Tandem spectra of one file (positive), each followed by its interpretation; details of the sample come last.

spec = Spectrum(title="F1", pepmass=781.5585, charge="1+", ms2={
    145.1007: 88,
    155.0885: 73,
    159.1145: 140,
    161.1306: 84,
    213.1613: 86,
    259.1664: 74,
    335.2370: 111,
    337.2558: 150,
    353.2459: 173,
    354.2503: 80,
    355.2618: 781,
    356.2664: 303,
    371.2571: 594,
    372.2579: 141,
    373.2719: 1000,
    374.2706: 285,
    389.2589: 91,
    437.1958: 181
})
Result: Composition C48H77O8+; not identified further. (p = 0.99). tR 240 s.
Peak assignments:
  145.1007 C11H13+
  335.2370 C24H31O+
  337.2558 C17H37O6+
  353.2459 C24H33O2+
  355.2618 C24H35O2+
  371.2571 C24H35O3+
  373.2719 C24H37O3+

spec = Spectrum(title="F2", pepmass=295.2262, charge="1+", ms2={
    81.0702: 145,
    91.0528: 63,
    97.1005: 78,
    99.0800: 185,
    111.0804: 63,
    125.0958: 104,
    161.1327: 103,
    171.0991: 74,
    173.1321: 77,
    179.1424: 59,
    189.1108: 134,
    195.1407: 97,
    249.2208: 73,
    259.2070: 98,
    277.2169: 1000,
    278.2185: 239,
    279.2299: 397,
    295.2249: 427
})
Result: Composition C18H31O3+; not identified further. (p = 1.00). tR 244 s.
Peak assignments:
  81.0702 C6H9+
  91.0528 C7H7+
  97.1005 C7H13+ (C11H18O3 lost)
  99.0800 C6H11O+ (C12H20O2 lost)
  111.0804 C7H11O+ (C11H20O2 lost)
  125.0958 C8H13O+ (C10H18O2 lost)
  161.1327 C12H17+ (C6H14O3 lost)
  179.1424 C12H19O+ (C6H12O2 lost)
  249.2208 C17H29O+ (CH2O2 lost)
  277.2169 C18H29O2+ (H2O lost)
  295.2249 precursor

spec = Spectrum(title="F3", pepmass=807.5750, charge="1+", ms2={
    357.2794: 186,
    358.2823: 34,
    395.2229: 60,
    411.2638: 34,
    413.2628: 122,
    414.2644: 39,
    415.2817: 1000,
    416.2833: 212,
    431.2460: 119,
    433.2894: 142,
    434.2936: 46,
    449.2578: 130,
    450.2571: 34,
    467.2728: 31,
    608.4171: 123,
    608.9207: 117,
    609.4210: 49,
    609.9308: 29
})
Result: Composition C48H80NaO8+; not identified further. (p = 1.00). tR 252 s.
Peak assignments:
  357.2794 C24H37O2+
  413.2628 C24H38NaO4+

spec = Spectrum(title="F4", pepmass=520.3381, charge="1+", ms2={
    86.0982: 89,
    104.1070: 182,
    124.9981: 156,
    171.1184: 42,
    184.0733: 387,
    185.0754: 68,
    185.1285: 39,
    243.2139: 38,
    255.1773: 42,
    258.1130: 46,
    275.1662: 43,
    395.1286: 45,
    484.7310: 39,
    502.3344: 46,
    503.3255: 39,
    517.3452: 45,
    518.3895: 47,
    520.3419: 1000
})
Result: Fragments are those of a lysophosphatidylcholine. Mass fits LPC 18:2, C26H50NO7P, as [M+H]+. Double-bond position and branching are not determined. tR 272 s.
Peak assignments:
  104.1070 C5H14NO+
  184.0733 C5H15NO4P+
  258.1130 C15H16NO3+
  275.1662 C20H21N+•
  520.3419 precursor

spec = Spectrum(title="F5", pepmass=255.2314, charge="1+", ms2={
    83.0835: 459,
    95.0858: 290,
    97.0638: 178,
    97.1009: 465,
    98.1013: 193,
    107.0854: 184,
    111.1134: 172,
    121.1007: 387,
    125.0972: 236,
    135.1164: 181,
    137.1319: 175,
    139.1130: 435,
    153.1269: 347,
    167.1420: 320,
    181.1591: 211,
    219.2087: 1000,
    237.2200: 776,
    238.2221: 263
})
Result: Composition C16H31O2+; not identified further. (p = 1.00). tR 280 s.
Peak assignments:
  95.0858 C7H11+ (C9H20O2 lost)
  97.0638 C6H9O+ (C10H22O lost)
  97.1009 C7H13+ (C9H18O2 lost)
  107.0854 C8H11+ (C8H20O2 lost)
  121.1007 C9H13+ (C7H18O2 lost)
  135.1164 C10H15+ (C6H16O2 lost)
  137.1319 C10H17+ (C6H14O2 lost)
  153.1269 C10H17O+ (C6H14O lost)
  167.1420 C11H19O+ (C5H12O lost)
  181.1591 C12H21O+ (C4H10O lost)
  219.2087 C16H27+ (2 H2O lost)
  237.2200 C16H29O+ (H2O lost)

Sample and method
Organism or sample type: Homo sapiens
MS platform: maXis
Material: feces
Method: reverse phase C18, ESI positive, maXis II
Extract: methanol-water (1:1)
Clinical group: healthy
Project: twin study
MassIVE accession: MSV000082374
